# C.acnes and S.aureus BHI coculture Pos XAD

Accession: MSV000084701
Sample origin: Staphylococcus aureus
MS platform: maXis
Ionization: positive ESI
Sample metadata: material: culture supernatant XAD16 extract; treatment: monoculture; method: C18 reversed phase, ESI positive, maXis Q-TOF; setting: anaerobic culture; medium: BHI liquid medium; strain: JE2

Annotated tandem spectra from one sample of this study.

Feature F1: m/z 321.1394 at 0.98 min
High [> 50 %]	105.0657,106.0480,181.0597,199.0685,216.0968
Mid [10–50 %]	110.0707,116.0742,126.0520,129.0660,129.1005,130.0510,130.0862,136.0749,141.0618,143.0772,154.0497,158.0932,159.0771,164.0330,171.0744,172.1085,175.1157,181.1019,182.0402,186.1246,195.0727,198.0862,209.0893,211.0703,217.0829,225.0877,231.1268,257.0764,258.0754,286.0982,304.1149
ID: C11H21N4O7+; most likely C11H20N4O7 as [M+H]+. No structure assigned. Likely class: Polypeptides.
Structure candidates for C11H20N4O7 [M+H]+, most likely first: 35% Ser-Gln-Ser, NC(=O)CCC(NC(=O)C(N)CO)C(=O)NC(CO)C(=O)O; 65% not listed
Peak assignments: 304.1149 = C11H18N3O7+ (NH3 lost); 257.0764 = C10H13N2O6+ (CH8N2O lost); 225.0877 = C10H13N2O4+ (CH8N2O3 lost); 216.0968 = C8H14N3O4+ (C3H7NO3 lost); 211.0703 = C9H11N2O4+ (C2H10N2O3 lost); 198.0862 = C8H12N3O3+ (C3H9NO4 lost); 195.0727 = C4H11N4O5+ (C7H10O2 lost); 182.0402 = C3H8N3O6+ (C8H13NO lost); 181.0597 = C8H9N2O3+ (C3H12N2O4 lost); 172.1085 = C7H14N3O2+ (C4H7NO5 lost); 164.0330 = C8H6NO3+ (C3H15N3O4 lost); 154.0497 = C7H8NO3+ (C4H13N3O4 lost); 136.0749 = C8H10NO+ (C3H11N3O6 lost); 130.0862 = C6H12NO2+ (C5H9N3O5 lost); 129.0660 = C5H9N2O2+ (C6H12N2O5 lost); 110.0707 = C5H8N3+; 105.0657 = C3H9N2O2+

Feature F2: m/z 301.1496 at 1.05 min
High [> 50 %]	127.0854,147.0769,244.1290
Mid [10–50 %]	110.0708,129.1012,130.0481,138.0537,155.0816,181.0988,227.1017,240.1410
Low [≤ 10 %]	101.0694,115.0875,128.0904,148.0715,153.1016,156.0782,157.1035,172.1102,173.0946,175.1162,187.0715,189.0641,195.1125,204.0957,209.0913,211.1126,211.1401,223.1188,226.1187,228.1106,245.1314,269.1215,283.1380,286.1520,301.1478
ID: C12H21N4O5+; most likely C12H20N4O5 as [M+H]+. No structure assigned.
Structure candidates for C12H20N4O5 [M+H]+, most likely first: 49% Gly-Pro-Gln, NCC(=O)N1CCCC1C(=O)NC(CCC(N)=O)C(=O)O; 51% not listed
Peak assignments: 301.1478 = C12H21N4O5+ (precursor); 283.1380 = C12H19N4O4+ (H2O lost); 244.1290 = C10H18N3O4+ (C2H3NO lost); 227.1017 = C10H15N2O4+ (C2H6N2O lost); 226.1187 = C10H16N3O3+ (C2H5NO2 lost); 223.1188 = C10H15N4O2+ (C2H6O3 lost); 209.0913 = C10H13N2O3+ (C2H8N2O2 lost); 195.1125 = C10H15N2O2+ (C2H6N2O3 lost); 187.0715 = C7H11N2O4+ (C5H10N2O lost); 155.0816 = C7H11N2O2+ (C5H10N2O3 lost); 153.1016 = C8H13N2O+ (C4H8N2O4 lost); 148.0715 = C4H10N3O3+ (C8H11NO2 lost); 147.0769 = C5H11N2O3+ (C7H10N2O2 lost); 138.0537 = C7H8NO2+ (C5H13N3O3 lost); 129.1012 = C6H13N2O+ (C6H8N2O4 lost); 127.0854 = C6H11N2O+ (C6H10N2O4 lost); 110.0708 = C5H8N3+ (C7H13NO5 lost)

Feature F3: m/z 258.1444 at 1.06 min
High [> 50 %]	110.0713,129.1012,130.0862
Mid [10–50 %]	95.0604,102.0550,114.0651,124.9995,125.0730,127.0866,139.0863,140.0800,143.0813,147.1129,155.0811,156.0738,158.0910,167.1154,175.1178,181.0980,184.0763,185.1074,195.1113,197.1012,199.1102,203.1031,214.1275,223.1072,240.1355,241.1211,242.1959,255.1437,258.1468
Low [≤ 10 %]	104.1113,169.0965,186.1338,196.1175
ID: C11H20N3O4+; most likely C11H19N3O4 as [M+H]+. No structure assigned.
Peak assignments: 258.1468 = C11H20N3O4+ (precursor); 223.1072 = C11H15N2O3+ (H2O + NH3 lost); 203.1031 = C8H15N2O4+ (C3H5N lost); 195.1113 = C10H15N2O2+ (CH5NO2 lost); 169.0965 = C8H13N2O2+ (C3H7NO2 lost); 158.0910 = C6H12N3O2+ (C5H8O2 lost); 155.0811 = C7H11N2O2+ (C4H9NO2 lost); 147.1129 = C6H15N2O2+ (C5H5NO2 lost); 143.0813 = C6H11N2O2+ (C5H9NO2 lost); 139.0863 = C7H11N2O+ (C4H9NO3 lost); 130.0862 = C6H12NO2+ (C5H8N2O2 lost); 129.1012 = C6H13N2O+ (C5H7NO3 lost); 127.0866 = C6H11N2O+ (C5H9NO3 lost); 114.0651 = C4H8N3O+ (C7H12O3 lost); 110.0713 = C5H8N3+ (C6H12O4 lost); 102.0550 = C4H8NO2+ (C7H12N2O2 lost); 95.0604 = C5H7N2+ (C6H13NO4 lost)

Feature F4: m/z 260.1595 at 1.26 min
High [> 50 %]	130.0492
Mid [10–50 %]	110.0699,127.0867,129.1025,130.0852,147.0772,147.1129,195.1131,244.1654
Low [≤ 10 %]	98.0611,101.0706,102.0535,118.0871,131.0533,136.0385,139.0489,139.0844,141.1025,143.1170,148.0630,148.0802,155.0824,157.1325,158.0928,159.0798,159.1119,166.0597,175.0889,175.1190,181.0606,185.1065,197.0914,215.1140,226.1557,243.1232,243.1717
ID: C11H22N3O4+; most likely C11H21N3O4 as [M+H]+. No structure assigned. Likely class: Carboxylic acids and derivatives.
Peak assignments: 195.1131 = C10H15N2O2+ (CH7NO2 lost); 159.1119 = C7H15N2O2+ (C4H7NO2 lost); 147.1129 = C6H15N2O2+ (C5H7NO2 lost); 143.1170 = C7H15N2O+ (C4H7NO3 lost); 130.0852 = C6H12NO2+ (C5H10N2O2 lost); 130.0492 = C5H8NO3+ (C6H14N2O lost); 129.1025 = C6H13N2O+ (C5H9NO3 lost); 127.0867 = C6H11N2O+ (C5H11NO3 lost)

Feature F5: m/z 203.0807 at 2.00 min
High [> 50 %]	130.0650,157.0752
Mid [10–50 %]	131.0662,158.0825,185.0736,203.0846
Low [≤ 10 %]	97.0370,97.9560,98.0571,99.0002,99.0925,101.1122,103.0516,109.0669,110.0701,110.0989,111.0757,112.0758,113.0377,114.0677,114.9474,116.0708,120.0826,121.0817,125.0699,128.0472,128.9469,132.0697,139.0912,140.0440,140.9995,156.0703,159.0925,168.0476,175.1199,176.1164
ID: The ion is C11H11N2O2+. Another ion of the same compound would help confirm this.
Peak assignments: 158.0825 = C10H10N2+•; 157.0752 = C10H9N2+ (CH2O2 lost); 130.0650 = C9H8N+ (C2H3NO2 lost)

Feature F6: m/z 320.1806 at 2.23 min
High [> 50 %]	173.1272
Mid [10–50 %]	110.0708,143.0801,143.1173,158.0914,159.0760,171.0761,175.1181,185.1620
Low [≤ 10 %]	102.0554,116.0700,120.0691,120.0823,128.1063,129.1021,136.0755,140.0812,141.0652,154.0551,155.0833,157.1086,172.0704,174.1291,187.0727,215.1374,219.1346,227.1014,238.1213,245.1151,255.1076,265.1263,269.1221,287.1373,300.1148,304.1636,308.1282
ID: C13H26N3O6+; most likely C13H25N3O6 as [M+H]+. No structure assigned.
Peak assignments: 227.1014 = C10H15N2O4+ (C3H11NO2 lost); 219.1346 = C9H19N2O4+ (C4H7NO2 lost); 173.1272 = C8H17N2O2+ (C5H9NO4 lost); 171.0761 = C7H11N2O3+ (C6H15NO3 lost); 159.0760 = C6H11N2O3+ (C7H15NO3 lost); 158.0914 = C6H12N3O2+ (C7H14O4 lost); 143.1173 = C7H15N2O+ (C6H11NO5 lost); 143.0801 = C6H11N2O2+ (C7H15NO4 lost); 141.0652 = C6H9N2O2+ (C7H17NO4 lost); 129.1021 = C6H13N2O+ (C7H13NO5 lost); 128.1063 = C7H14NO+ (C6H12N2O5 lost); 116.0700 = C5H10NO2+; 110.0708 = C5H8N3+; 102.0554 = C4H8NO2+

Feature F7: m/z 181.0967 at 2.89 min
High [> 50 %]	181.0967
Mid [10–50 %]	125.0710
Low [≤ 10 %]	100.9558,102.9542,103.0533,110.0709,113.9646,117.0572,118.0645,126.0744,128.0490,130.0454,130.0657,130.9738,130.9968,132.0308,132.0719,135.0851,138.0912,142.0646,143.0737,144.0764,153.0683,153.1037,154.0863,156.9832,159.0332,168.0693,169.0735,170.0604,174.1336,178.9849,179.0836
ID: The ion is C9H13N2O2+.
Peak assignments: 181.0967 = C9H13N2O2+ (precursor); 128.0490 = C9H6N+ (2 H2O + NH3 lost); 125.0710 = C6H9N2O+ (C3H4O lost); 118.0645 = C8H8N+ (CH5NO2 lost); 103.0533 = C8H7+ (CH6N2O2 lost)

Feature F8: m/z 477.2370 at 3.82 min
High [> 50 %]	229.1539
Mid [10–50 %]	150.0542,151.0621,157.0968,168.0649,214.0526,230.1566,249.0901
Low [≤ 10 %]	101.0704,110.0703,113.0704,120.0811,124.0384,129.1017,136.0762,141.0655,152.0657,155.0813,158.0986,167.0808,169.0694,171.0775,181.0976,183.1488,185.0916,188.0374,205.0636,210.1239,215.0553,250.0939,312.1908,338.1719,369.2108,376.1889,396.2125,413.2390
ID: C20H37N4O7S+; most likely C20H36N4O7S as [M+H]+. No structure assigned. Likely class: Polypeptides.
Structure candidates for C20H36N4O7S [M+H]+, most likely first: 8% CCC(C)C(NC(=O)C1CCCN1C(=O)C(CCS(C)=O)NC(=O)C(N)C(C)O)C(=O)O (in silico); 3% CC(C)CC(NC(=O)C1CCCN1C(=O)C(CCS(C)=O)NC(=O)C(N)C(C)O)C(=O)O (in silico); 89% not listed
Peak assignments: 229.1539 = C11H21N2O3+; 214.0526 = C9H12NO3S+; 185.0916 = C8H13N2O3+; 183.1488 = C10H19N2O+; 168.0649 = C8H10NO3+; 157.0968 = C7H13N2O2+; 151.0621 = C8H9NO2+•; 150.0542 = C8H8NO2+

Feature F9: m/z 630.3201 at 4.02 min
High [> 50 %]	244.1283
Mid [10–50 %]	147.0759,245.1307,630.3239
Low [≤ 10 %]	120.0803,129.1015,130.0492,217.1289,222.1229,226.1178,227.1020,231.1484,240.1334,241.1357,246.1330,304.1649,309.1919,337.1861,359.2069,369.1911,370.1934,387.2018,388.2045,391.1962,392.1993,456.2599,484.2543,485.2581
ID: C30H44N7O8+; most likely C30H43N7O8 as [M+H]+. No structure assigned. Likely class: Polypeptides.
Structure candidates for C30H43N7O8 [M+H]+, most likely first: 23% NCCCCC(NC(=O)C1CCC(=O)N1)C(=O)NC(Cc1ccccc1)C(=O)N1CCCC1C(=O)NC(CCC(N)=O)C(=O)O (in silico); 77% not listed
Peak assignments: 630.3239 = C30H44N7O8+ (precursor); 391.1962 = C19H27N4O5+; 244.1283 = C10H18N3O4+; 240.1334 = C11H18N3O3+; 147.0759 = C5H11N2O3+

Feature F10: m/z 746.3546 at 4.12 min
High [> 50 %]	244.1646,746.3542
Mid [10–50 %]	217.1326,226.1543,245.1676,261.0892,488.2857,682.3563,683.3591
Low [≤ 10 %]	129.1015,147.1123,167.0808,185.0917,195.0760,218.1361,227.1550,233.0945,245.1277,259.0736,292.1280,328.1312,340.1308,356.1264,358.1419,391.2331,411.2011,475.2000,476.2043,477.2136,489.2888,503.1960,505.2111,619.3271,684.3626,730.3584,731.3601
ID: C35H52N7O9S+; most likely C35H51N7O9S as [M+H]+. No structure assigned. Likely class: Polypeptides.
Structure candidates for C35H51N7O9S [M+H]+, most likely first: 20% CS(=O)CCC(NC(=O)C1CCC(=O)N1)C(=O)N1CCCC1C(=O)NC(Cc1ccccc1)C(=O)N1CCCC1C(=O)NC(CCCCN)C(=O)O (in silico); 80% not listed
Peak assignments: 746.3542 = C35H52N7O9S+ (precursor); 245.1277 = C14H17N2O2+; 244.1646 = C11H22N3O3+; 226.1543 = C11H20N3O2+; 217.1326 = C13H17N2O+; 147.1123 = C6H15N2O2+; 129.1015 = C6H13N2O+

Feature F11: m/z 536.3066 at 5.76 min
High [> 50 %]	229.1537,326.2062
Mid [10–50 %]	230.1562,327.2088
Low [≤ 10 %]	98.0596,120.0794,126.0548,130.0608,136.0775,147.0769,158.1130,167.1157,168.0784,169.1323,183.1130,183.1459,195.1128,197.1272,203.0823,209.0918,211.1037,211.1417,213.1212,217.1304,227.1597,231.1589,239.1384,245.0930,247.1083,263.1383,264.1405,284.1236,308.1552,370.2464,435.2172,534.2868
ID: C26H42N5O7+; most likely C26H41N5O7 as [M+H]+. No structure assigned. Likely class: Polypeptides.
Structure candidates for C26H41N5O7 [M+H]+, most likely first: 10% CCC(C)C(NC(=O)C1CCCN1C(=O)C1CCCN1C(=O)C(NC(=O)C1CCC(=O)N1)C(C)C)C(=O)O (in silico); 6% CC(C)CC(NC(=O)C1CCCN1C(=O)C1CCCN1C(=O)C(NC(=O)C1CCC(=O)N1)C(C)C)C(=O)O (in silico); 84% not listed
Peak assignments: 326.2062 = C16H28N3O4+; 263.1383 = C14H19N2O3+; 229.1537 = C11H21N2O3+; 195.1128 = C10H15N2O2+; 183.1130 = C9H15N2O2+; 126.0548 = C6H8NO2+

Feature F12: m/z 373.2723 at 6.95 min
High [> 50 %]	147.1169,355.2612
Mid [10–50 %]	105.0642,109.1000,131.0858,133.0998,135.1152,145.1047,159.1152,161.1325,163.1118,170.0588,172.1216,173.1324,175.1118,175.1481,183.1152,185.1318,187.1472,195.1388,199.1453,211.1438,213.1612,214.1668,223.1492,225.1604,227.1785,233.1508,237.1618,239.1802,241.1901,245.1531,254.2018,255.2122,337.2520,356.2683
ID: The ion is C24H37O3+. Likely class: Steroids and steroid derivatives.
Peak assignments: 356.2683 = C24H36O2+•; 355.2612 = C24H35O2+ (H2O lost); 337.2520 = C24H33O+ (2 H2O lost); 254.2018 = C19H26+•; 245.1531 = C16H21O2+ (C8H16O lost); 239.1802 = C18H23+ (C6H14O3 lost); 227.1785 = C17H23+ (C7H14O3 lost); 187.1472 = C14H19+ (C10H18O3 lost); 185.1318 = C14H17+ (C10H20O3 lost); 183.1152 = C14H15+ (C10H22O3 lost); 175.1481 = C13H19+ (C11H18O3 lost); 175.1118 = C12H15O+ (C12H22O2 lost); 173.1324 = C13H17+; 163.1118 = C11H15O+; 161.1325 = C12H17+; 147.1169 = C11H15+; 133.0998 = C10H13+; 131.0858 = C10H11+; 109.1000 = C8H13+

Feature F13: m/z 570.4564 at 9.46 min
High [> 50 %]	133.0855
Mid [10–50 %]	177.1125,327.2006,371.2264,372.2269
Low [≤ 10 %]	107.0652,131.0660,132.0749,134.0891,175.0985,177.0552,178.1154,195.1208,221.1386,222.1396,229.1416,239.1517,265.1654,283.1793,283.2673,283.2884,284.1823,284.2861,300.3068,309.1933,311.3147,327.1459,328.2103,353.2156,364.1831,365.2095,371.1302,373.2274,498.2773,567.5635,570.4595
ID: C29H64NO9+; most likely C29H60O9 as [M+NH4]+. No structure assigned.
Structure candidates for C29H60O9 [M+NH4]+, most likely first: 27% CCCCCCCCCCCC(C)OCCOCCOCCOCCOCCOCCOCCOCCO; 18% CCCCCCCCCCCCCOCCOCCOCCOCCOCCOCCOCCOCCO; 55% not listed
Peak assignments: 570.4595 = C29H64NO9+ (precursor); 371.2264 = C16H35O9+ (C13H29N lost); 327.2006 = C14H31O8+; 221.1386 = C10H21O5+; 177.1125 = C8H17O4+; 133.0855 = C6H13O3+

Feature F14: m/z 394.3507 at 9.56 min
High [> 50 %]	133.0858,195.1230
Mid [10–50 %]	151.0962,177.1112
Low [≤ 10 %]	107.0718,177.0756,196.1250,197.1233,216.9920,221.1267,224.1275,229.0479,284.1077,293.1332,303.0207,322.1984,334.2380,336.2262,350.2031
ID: C21H48NO5+; most likely C21H44O5 as [M+NH4]+. No structure assigned. Likely class: Organooxygen compounds.
Structure candidates for C21H44O5 [M+NH4]+, most likely first: 43% 2-[2-[2-(2-tridecoxyethoxy)ethoxy]ethoxy]ethanol, CCCCCCCCCCCCCOCCOCCOCCOCCO; 3% 2-[2-[2-(2-tridecan-7-yloxyethoxy)ethoxy]ethoxy]ethanol, CCCCCCC(CCCCCC)OCCOCCOCCOCCO; 3% CCCCCCCCCCCC(C)OCCOCCOCCOCCO (in silico); 51% not listed
Peak assignments: 195.1230 = C8H19O5+ (C13H29N lost); 151.0962 = C6H15O4+
